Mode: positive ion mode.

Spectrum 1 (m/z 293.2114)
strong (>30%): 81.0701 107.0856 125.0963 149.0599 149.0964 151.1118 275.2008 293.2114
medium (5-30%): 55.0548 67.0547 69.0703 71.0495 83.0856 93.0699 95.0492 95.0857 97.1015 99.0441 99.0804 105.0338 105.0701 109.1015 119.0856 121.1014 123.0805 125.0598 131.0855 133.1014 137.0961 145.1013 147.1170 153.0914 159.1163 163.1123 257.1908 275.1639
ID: Composition C18H29O3+; not identified further. RT 3.7 min.
Assigned peaks: m/z 293.2114 precursor; m/z 275.2008 C18H27O2+ (H2O lost); m/z 257.1908 C18H25O+ (2 H2O lost); m/z 163.1123 C11H15O+ (C7H14O2 lost); m/z 159.1163 C12H15+ (C6H14O3 lost); m/z 153.0914 C9H13O2+ (C9H16O lost); m/z 151.1118 C10H15O+ (C8H14O2 lost); m/z 149.0964 C10H13O+ (C8H16O2 lost); m/z 149.0599 C9H9O2+ (C9H20O lost); m/z 147.1170 C11H15+ (C7H14O3 lost); m/z 145.1013 C11H13+ (C7H16O3 lost); m/z 137.0961 C9H13O+ (C9H16O2 lost); m/z 133.1014 C10H13+ (C8H16O3 lost); m/z 131.0855 C10H11+ (C8H18O3 lost); m/z 125.0963 C8H13O+ (C10H16O2 lost); m/z 125.0598 C7H9O2+ (C11H20O lost); m/z 123.0805 C8H11O+ (C10H18O2 lost); m/z 121.1014 C9H13+ (C9H16O3 lost); m/z 119.0856 C9H11+ (C9H18O3 lost); m/z 109.1015 C8H13+ (C10H16O3 lost); m/z 107.0856 C8H11+ (C10H18O3 lost); m/z 105.0701 C8H9+ (C10H20O3 lost); m/z 105.0338 C7H5O+ (C11H24O2 lost); m/z 99.0804 C6H11O+ (C12H18O2 lost); m/z 99.0441 C5H7O2+ (C13H22O lost); m/z 97.1015 C7H13+ (C11H16O3 lost); m/z 95.0857 C7H11+ (C11H18O3 lost); m/z 95.0492 C6H7O+ (C12H22O2 lost); m/z 93.0699 C7H9+; m/z 83.0856 C6H11+; m/z 81.0701 C6H9+; m/z 71.0495 C4H7O+; m/z 69.0703 C5H9+; m/z 67.0547 C5H7+; m/z 55.0548 C4H7+

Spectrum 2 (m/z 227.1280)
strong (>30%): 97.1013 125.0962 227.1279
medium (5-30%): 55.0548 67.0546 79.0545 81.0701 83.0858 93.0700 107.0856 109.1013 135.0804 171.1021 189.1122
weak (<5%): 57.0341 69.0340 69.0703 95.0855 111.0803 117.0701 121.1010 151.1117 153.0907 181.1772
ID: Composition C12H19O4+; not identified further. RT 3.8 min.
Assigned peaks: m/z 227.1279 precursor; m/z 189.1122 C9H17O4+ (C3H2 lost); m/z 171.1021 C9H15O3+ (C3H4O lost); m/z 153.0907 C9H13O2+ (C3H6O2 lost); m/z 151.1117 C10H15O+ (C2H4O3 lost); m/z 135.0804 C9H11O+ (C3H8O3 lost); m/z 125.0962 C8H13O+ (C4H6O3 lost); m/z 121.1010 C9H13+ (C3H6O4 lost); m/z 117.0701 C9H9+ (C3H10O4 lost); m/z 111.0803 C7H11O+ (C5H8O3 lost); m/z 109.1013 C8H13+ (C4H6O4 lost); m/z 107.0856 C8H11+ (C4H8O4 lost); m/z 97.1013 C7H13+ (C5H6O4 lost); m/z 95.0855 C7H11+ (C5H8O4 lost); m/z 93.0700 C7H9+ (C5H10O4 lost); m/z 83.0858 C6H11+ (C6H8O4 lost); m/z 81.0701 C6H9+ (C6H10O4 lost); m/z 79.0545 C6H7+ (C6H12O4 lost); m/z 69.0703 C5H9+ (C7H10O4 lost); m/z 69.0340 C4H5O+ (C8H14O3 lost); m/z 67.0546 C5H7+ (C7H12O4 lost); m/z 57.0341 C3H5O+ (C9H14O3 lost); m/z 55.0548 C4H7+ (C8H12O4 lost)

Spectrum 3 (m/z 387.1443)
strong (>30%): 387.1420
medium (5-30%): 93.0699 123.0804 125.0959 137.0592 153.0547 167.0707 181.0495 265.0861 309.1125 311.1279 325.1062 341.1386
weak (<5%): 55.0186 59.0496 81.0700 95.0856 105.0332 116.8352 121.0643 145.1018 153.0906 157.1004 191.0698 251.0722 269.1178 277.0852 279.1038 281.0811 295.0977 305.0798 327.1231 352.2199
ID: Best ion formula, uncertain: C21H23O7+. RT 3.8 min.
Assigned peaks: m/z 387.1420 precursor; m/z 341.1386 C20H21O5+ (CH2O2 lost); m/z 327.1231 C19H19O5+ (C2H4O2 lost); m/z 325.1062 C19H17O5+ (C2H6O2 lost); m/z 311.1279 C19H19O4+ (C2H4O3 lost); m/z 309.1125 C19H17O4+ (C2H6O3 lost); m/z 305.0798 C19H13O4+ (C2H10O3 lost); m/z 295.0977 C18H15O4+ (C3H8O3 lost); m/z 281.0811 C17H13O4+ (C4H10O3 lost); m/z 277.0852 C18H13O3+ (C3H10O4 lost); m/z 269.1178 C17H17O3+ (C4H6O4 lost); m/z 265.0861 C17H13O3+ (C4H10O4 lost); m/z 191.0698 C11H11O3+ (C10H12O4 lost); m/z 181.0495 C9H9O4+; m/z 167.0707 C9H11O3+; m/z 157.1004 C12H13+; m/z 153.0906 C9H13O2+; m/z 153.0547 C8H9O3+; m/z 145.1018 C11H13+; m/z 137.0592 C8H9O2+; m/z 125.0959 C8H13O+; m/z 123.0804 C8H11O+; m/z 121.0643 C8H9O+; m/z 105.0332 C7H5O+; m/z 95.0856 C7H11+; m/z 93.0699 C7H9+; m/z 81.0700 C6H9+; m/z 59.0496 C3H7O+; m/z 55.0186 C3H3O+

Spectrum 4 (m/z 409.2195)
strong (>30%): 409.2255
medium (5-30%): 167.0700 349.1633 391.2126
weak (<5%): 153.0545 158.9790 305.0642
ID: Unassigned. RT 2.7 min.

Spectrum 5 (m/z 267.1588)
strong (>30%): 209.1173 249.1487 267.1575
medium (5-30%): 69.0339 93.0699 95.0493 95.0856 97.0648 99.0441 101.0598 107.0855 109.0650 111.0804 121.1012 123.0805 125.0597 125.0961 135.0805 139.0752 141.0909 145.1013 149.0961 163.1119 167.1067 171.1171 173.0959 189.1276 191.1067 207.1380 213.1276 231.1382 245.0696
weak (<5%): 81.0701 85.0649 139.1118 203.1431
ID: No annotation. RT 2.9 min.

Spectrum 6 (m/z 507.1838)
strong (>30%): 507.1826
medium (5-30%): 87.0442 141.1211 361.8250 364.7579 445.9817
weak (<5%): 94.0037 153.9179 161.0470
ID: Unassigned. RT 2.6 min.

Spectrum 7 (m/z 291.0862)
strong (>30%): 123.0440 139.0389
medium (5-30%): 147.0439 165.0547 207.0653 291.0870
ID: [M+H]+, C15H14O6, Oc1cc(O)c2c(c1)OC(c1ccc(O)c(O)c1)C(O)C2, epicatechin [level 2] Alternative with the same formula: 3`,4,4`,5,7-Pentahydroxyflavan (Oc1cc(O)c2c(c1)OC(c1ccc(O)c(O)c1)CC2O). RT 1.8 min.
Assigned peaks: m/z 291.0870 precursor; m/z 207.0653 C11H11O4+ (C4H4O2 lost); m/z 165.0547 C9H9O3+ (C6H6O3 lost); m/z 147.0439 C9H7O2+ (C6H8O4 lost); m/z 139.0389 C7H7O3+ (C8H8O3 lost); m/z 123.0440 C7H7O2+ (C8H8O4 lost)

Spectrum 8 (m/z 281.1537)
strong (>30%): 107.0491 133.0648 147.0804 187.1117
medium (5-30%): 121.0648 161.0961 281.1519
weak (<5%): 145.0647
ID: Composition C19H21O2+; not identified further. RT 3.0 min.
Assigned peaks: m/z 281.1519 precursor; m/z 187.1117 C13H15O+ (C6H6O lost); m/z 161.0961 C11H13O+ (C8H8O lost); m/z 147.0804 C10H11O+ (C9H10O lost); m/z 145.0647 C10H9O+ (C9H12O lost); m/z 133.0648 C9H9O+ (C10H12O lost); m/z 121.0648 C8H9O+ (C11H12O lost); m/z 107.0491 C7H7O+ (C12H14O lost)

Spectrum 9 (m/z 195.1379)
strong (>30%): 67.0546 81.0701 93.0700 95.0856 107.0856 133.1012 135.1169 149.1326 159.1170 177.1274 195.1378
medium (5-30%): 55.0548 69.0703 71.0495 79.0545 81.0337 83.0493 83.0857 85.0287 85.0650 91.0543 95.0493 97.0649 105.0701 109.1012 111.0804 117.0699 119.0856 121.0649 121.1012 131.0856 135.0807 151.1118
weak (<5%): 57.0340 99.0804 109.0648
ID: Composition C12H19O2+; not identified further. RT 3.8 min.
Assigned peaks: m/z 195.1378 precursor; m/z 177.1274 C12H17O+ (H2O lost); m/z 159.1170 C12H15+ (2 H2O lost); m/z 151.1118 C10H15O+ (C2H4O lost); m/z 149.1326 C11H17+ (CH2O2 lost); m/z 135.1169 C10H15+ (C2H4O2 lost); m/z 135.0807 C9H11O+ (C3H8O lost); m/z 133.1012 C10H13+ (C2H6O2 lost); m/z 131.0856 C10H11+ (C2H8O2 lost); m/z 121.1012 C9H13+ (C3H6O2 lost); m/z 121.0649 C8H9O+ (C4H10O lost); m/z 119.0856 C9H11+ (C3H8O2 lost); m/z 117.0699 C9H9+ (C3H10O2 lost); m/z 111.0804 C7H11O+ (C5H8O lost); m/z 109.1012 C8H13+ (C4H6O2 lost); m/z 109.0648 C7H9O+ (C5H10O lost); m/z 107.0856 C8H11+ (C4H8O2 lost); m/z 105.0701 C8H9+ (C4H10O2 lost); m/z 99.0804 C6H11O+ (C6H8O lost); m/z 97.0649 C6H9O+ (C6H10O lost); m/z 95.0856 C7H11+ (C5H8O2 lost); m/z 95.0493 C6H7O+ (C6H12O lost); m/z 93.0700 C7H9+ (C5H10O2 lost); m/z 91.0543 C7H7+ (C5H12O2 lost); m/z 85.0650 C5H9O+ (C7H10O lost); m/z 85.0287 C4H5O2+ (C8H14 lost); m/z 83.0857 C6H11+ (C6H8O2 lost); m/z 83.0493 C5H7O+ (C7H12O lost); m/z 81.0701 C6H9+ (C6H10O2 lost); m/z 81.0337 C5H5O+ (C7H14O lost); m/z 79.0545 C6H7+ (C6H12O2 lost); m/z 71.0495 C4H7O+ (C8H12O lost); m/z 69.0703 C5H9+ (C7H10O2 lost); m/z 67.0546 C5H7+ (C7H12O2 lost); m/z 57.0340 C3H5O+ (C9H14O lost); m/z 55.0548 C4H7+ (C8H12O2 lost)

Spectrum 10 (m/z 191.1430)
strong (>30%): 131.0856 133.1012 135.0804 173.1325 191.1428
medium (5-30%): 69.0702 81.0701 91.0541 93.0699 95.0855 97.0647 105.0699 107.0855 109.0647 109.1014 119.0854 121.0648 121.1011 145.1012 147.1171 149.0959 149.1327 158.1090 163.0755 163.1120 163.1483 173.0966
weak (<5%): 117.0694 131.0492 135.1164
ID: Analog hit: Dihydrojasmonic Acid | CCCCCC1C(=O)CCC1CC(=O)O | [M+H-2H2O]+ | delta +14.0157 | +CH2. 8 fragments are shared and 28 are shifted. Ion formula C13H19O+. Likely change: one more CH2 (methylated form or homolog). The link is tentative. RT 2.5 min.
Assigned peaks: m/z 191.1428 precursor; m/z 173.1325 C13H17+ (H2O lost); m/z 163.1483 C12H19+ (CO lost); m/z 163.1120 C11H15O+ (C2H4 lost); m/z 149.1327 C11H17+ (C2H2O lost); m/z 149.0959 C10H13O+ (C3H6 lost); m/z 147.1171 C11H15+ (C2H4O lost); m/z 145.1012 C11H13+ (C2H6O lost); m/z 135.1164 C10H15+ (C3H4O lost); m/z 135.0804 C9H11O+ (C4H8 lost); m/z 133.1012 C10H13+ (C3H6O lost); m/z 131.0856 C10H11+ (C3H8O lost); m/z 121.1011 C9H13+ (C4H6O lost); m/z 121.0648 C8H9O+ (C5H10 lost); m/z 119.0854 C9H11+ (C4H8O lost); m/z 117.0694 C9H9+ (C4H10O lost); m/z 109.1014 C8H13+ (C5H6O lost); m/z 109.0647 C7H9O+ (C6H10 lost); m/z 107.0855 C8H11+ (C5H8O lost); m/z 105.0699 C8H9+ (C5H10O lost); m/z 97.0647 C6H9O+ (C7H10 lost); m/z 95.0855 C7H11+ (C6H8O lost); m/z 93.0699 C7H9+ (C6H10O lost); m/z 91.0541 C7H7+ (C6H12O lost); m/z 81.0701 C6H9+ (C7H10O lost); m/z 69.0702 C5H9+ (C8H10O lost)

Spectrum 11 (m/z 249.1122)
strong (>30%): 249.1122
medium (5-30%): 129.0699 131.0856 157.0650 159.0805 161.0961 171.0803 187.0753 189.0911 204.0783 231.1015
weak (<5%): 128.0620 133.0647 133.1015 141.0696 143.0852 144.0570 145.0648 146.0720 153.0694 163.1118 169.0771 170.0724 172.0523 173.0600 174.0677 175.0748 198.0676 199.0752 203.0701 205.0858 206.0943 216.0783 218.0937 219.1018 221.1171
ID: Composition C14H17O4+; not identified further. RT 2.4 min.
Assigned peaks: m/z 249.1122 precursor; m/z 231.1015 C14H15O3+ (H2O lost); m/z 221.1171 C13H17O3+ (CO lost); m/z 219.1018 C13H15O3+ (CH2O lost); m/z 216.0783 C13H12O3+•; m/z 205.0858 C12H13O3+ (C2H4O lost); m/z 204.0783 C12H12O3+•; m/z 203.0701 C12H11O3+ (C2H6O lost); m/z 199.0752 C13H11O2+ (CH6O2 lost); m/z 189.0911 C12H13O2+ (C2H4O2 lost); m/z 187.0753 C12H11O2+ (C2H6O2 lost); m/z 175.0748 C11H11O2+ (C3H6O2 lost); m/z 173.0600 C11H9O2+ (C3H8O2 lost); m/z 171.0803 C12H11O+ (C2H6O3 lost); m/z 170.0724 C12H10O+•; m/z 163.1118 C11H15O+ (C3H2O3 lost); m/z 161.0961 C11H13O+ (C3H4O3 lost); m/z 159.0805 C11H11O+ (C3H6O3 lost); m/z 157.0650 C11H9O+ (C3H8O3 lost); m/z 153.0694 C12H9+ (C2H8O4 lost); m/z 145.0648 C10H9O+ (C4H8O3 lost); m/z 144.0570 C10H8O+•; m/z 143.0852 C11H11+ (C3H6O4 lost); m/z 141.0696 C11H9+ (C3H8O4 lost); m/z 133.1015 C10H13+ (C4H4O4 lost); m/z 133.0647 C9H9O+ (C5H8O3 lost); m/z 131.0856 C10H11+ (C4H6O4 lost); m/z 129.0699 C10H9+ (C4H8O4 lost)

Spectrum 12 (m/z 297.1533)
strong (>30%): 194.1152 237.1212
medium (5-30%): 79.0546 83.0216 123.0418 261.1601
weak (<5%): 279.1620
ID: Not annotated. RT 2.4 min.

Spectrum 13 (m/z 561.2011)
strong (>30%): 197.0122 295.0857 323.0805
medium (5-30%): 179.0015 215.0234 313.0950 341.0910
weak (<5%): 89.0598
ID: Unknown. RT 3.7 min.

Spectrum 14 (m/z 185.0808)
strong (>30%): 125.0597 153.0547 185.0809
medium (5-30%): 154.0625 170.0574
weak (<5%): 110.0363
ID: Neutral formula C9H12O4 ([M+H]+); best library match 3,4,5-Trimethoxyphenol, SMILES COc1cc(O)cc(OC)c1OC. (Benzenoids / Phenols). RT 1.8 min.
Assigned peaks: m/z 185.0809 precursor; m/z 154.0625 C8H10O3+•; m/z 153.0547 C8H9O3+ (CH4O lost); m/z 125.0597 C7H9O2+ (C2H4O2 lost)

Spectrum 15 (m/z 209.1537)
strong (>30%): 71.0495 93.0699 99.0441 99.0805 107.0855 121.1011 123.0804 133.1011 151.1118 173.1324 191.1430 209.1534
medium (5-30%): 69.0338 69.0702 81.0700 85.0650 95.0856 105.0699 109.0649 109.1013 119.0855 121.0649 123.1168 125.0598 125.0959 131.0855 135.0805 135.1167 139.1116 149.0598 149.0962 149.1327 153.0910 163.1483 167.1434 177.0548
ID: C13H21O2+; most likely C13H20O2 as [M+H]+. No structure assigned. RT 2.4 min.
Possible structures for C13H20O2 [M+H]+ (probability): CC(=O)C=CC12OC1(C)CCCC2(C)C, p=16%; 3,5,5-trimethyl-4-(3-oxobutyl)cyclohex-2-en-1-one, CC(=O)CCC1C(C)=CC(=O)CC1(C)C, p=9%; none of these, p=75%
Assigned peaks: m/z 209.1534 precursor; m/z 191.1430 C13H19O+ (H2O lost); m/z 173.1324 C13H17+ (2 H2O lost); m/z 167.1434 C11H19O+ (C2H2O lost); m/z 163.1483 C12H19+ (CH2O2 lost); m/z 153.0910 C9H13O2+ (C4H8 lost); m/z 151.1118 C10H15O+ (C3H6O lost); m/z 149.1327 C11H17+ (C2H4O2 lost); m/z 149.0962 C10H13O+ (C3H8O lost); m/z 139.1116 C9H15O+ (C4H6O lost); m/z 135.1167 C10H15+ (C3H6O2 lost); m/z 135.0805 C9H11O+ (C4H10O lost); m/z 133.1011 C10H13+ (C3H8O2 lost); m/z 131.0855 C10H11+ (C3H10O2 lost); m/z 125.0959 C8H13O+ (C5H8O lost); m/z 125.0598 C7H9O2+ (C6H12 lost); m/z 123.1168 C9H15+ (C4H6O2 lost); m/z 123.0804 C8H11O+ (C5H10O lost); m/z 121.1011 C9H13+ (C4H8O2 lost); m/z 121.0649 C8H9O+ (C5H12O lost); m/z 119.0855 C9H11+ (C4H10O2 lost); m/z 109.1013 C8H13+ (C5H8O2 lost); m/z 109.0649 C7H9O+ (C6H12O lost); m/z 107.0855 C8H11+ (C5H10O2 lost); m/z 105.0699 C8H9+ (C5H12O2 lost); m/z 99.0805 C6H11O+ (C7H10O lost); m/z 99.0441 C5H7O2+ (C8H14 lost); m/z 95.0856 C7H11+ (C6H10O2 lost); m/z 93.0699 C7H9+ (C6H12O2 lost); m/z 85.0650 C5H9O+ (C8H12O lost); m/z 81.0700 C6H9+ (C7H12O2 lost); m/z 71.0495 C4H7O+ (C9H14O lost); m/z 69.0702 C5H9+ (C8H12O2 lost); m/z 69.0338 C4H5O+ (C9H16O lost)

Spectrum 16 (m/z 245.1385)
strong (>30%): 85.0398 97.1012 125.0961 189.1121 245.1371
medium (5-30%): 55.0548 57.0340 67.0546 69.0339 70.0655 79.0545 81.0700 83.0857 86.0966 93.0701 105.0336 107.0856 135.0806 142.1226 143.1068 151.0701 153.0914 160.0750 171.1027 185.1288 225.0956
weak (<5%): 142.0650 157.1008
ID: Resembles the [M+H]+ spectrum of Diethyl 2-methyl-3-oxosuccinate (CCOC(=O)C(=O)C(C)C(=O)OCC, m/z 203.0914); the precursor differs by +C3H6. 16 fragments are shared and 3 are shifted. Ion C12H21O5+, neutral C12H20O5. The scaffold is a hypothesis. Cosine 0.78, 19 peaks. RT 2.8 min.
Assigned peaks: m/z 245.1371 precursor; m/z 189.1121 C9H17O4+ (C3H4O lost); m/z 153.0914 C9H13O2+ (C3H8O3 lost); m/z 135.0806 C9H11O+ (C3H10O4 lost); m/z 125.0961 C8H13O+ (C4H8O4 lost); m/z 107.0856 C8H11+ (C4H10O5 lost); m/z 97.1012 C7H13+ (C5H8O5 lost); m/z 93.0701 C7H9+ (C5H12O5 lost); m/z 83.0857 C6H11+ (C6H10O5 lost); m/z 81.0700 C6H9+ (C6H12O5 lost); m/z 79.0545 C6H7+ (C6H14O5 lost); m/z 69.0339 C4H5O+ (C8H16O4 lost); m/z 67.0546 C5H7+ (C7H14O5 lost); m/z 57.0340 C3H5O+ (C9H16O4 lost); m/z 55.0548 C4H7+ (C8H14O5 lost)

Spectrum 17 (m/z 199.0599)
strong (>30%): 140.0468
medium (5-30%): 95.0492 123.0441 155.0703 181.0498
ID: [M+H]+ of Syringic acid (C9H10O5); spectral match. COc1cc(C(=O)O)cc(OC)c1O. RT 3.1 min.
Assigned peaks: m/z 181.0498 C9H9O4+ (H2O lost); m/z 155.0703 C8H11O3+ (CO2 lost); m/z 140.0468 C7H8O3+•; m/z 123.0441 C7H7O2+ (C2H4O3 lost); m/z 95.0492 C6H7O+ (C3H4O4 lost)

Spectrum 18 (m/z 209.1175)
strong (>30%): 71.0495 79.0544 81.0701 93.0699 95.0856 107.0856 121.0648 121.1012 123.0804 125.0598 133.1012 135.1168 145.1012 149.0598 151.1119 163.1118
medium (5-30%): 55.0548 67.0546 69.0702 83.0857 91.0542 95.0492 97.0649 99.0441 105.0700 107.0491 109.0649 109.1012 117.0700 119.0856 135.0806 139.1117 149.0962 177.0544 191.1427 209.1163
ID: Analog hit: Dihydroactinidiolide | CC1(C)CCCC2(C)OC(=O)C=C12 | [M+H]+ | delta +27.9949 | +CO. (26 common, 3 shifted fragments) So [M+H]+ of C12H16O3. The scaffold is a hypothesis. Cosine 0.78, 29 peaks. RT 3.4 min.
Assigned peaks: m/z 209.1163 precursor; m/z 163.1118 C11H15O+ (CH2O2 lost); m/z 149.0962 C10H13O+ (C2H4O2 lost); m/z 149.0598 C9H9O2+ (C3H8O lost); m/z 145.1012 C11H13+ (CH2O2 + H2O lost); m/z 135.1168 C10H15+ (C2H2O3 lost); m/z 135.0806 C9H11O+ (C3H6O2 lost); m/z 125.0598 C7H9O2+ (C5H8O lost); m/z 123.0804 C8H11O+ (C4H6O2 lost); m/z 121.1012 C9H13+ (C3H4O3 lost); m/z 121.0648 C8H9O+ (C4H8O2 lost); m/z 119.0856 C9H11+ (C3H6O3 lost); m/z 117.0700 C9H9+ (C3H8O3 lost); m/z 109.1012 C8H13+ (C4H4O3 lost); m/z 109.0649 C7H9O+ (C5H8O2 lost); m/z 107.0856 C8H11+ (C4H6O3 lost); m/z 107.0491 C7H7O+ (C5H10O2 lost); m/z 105.0700 C8H9+ (C4H8O3 lost); m/z 97.0649 C6H9O+ (C6H8O2 lost); m/z 95.0856 C7H11+ (C5H6O3 lost); m/z 95.0492 C6H7O+ (C6H10O2 lost); m/z 93.0699 C7H9+ (C5H8O3 lost); m/z 91.0542 C7H7+ (C5H10O3 lost); m/z 81.0701 C6H9+ (C6H8O3 lost); m/z 79.0544 C6H7+ (C6H10O3 lost); m/z 71.0495 C4H7O+ (C8H10O2 lost); m/z 69.0702 C5H9+ (C7H8O3 lost); m/z 67.0546 C5H7+ (C7H10O3 lost); m/z 55.0548 C4H7+ (C8H10O3 lost)

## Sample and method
Source: Homo sapiens
Instrument: Q Exactive
Method: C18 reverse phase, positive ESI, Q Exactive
Extract: methanol-water (4:1)
Time: day 16
Material: saliva swab
Clinical group: Staphylococcus aureus device infection
Treatment: bacteriophage therapy with antibiotics
Study: Bacteriophage
Repository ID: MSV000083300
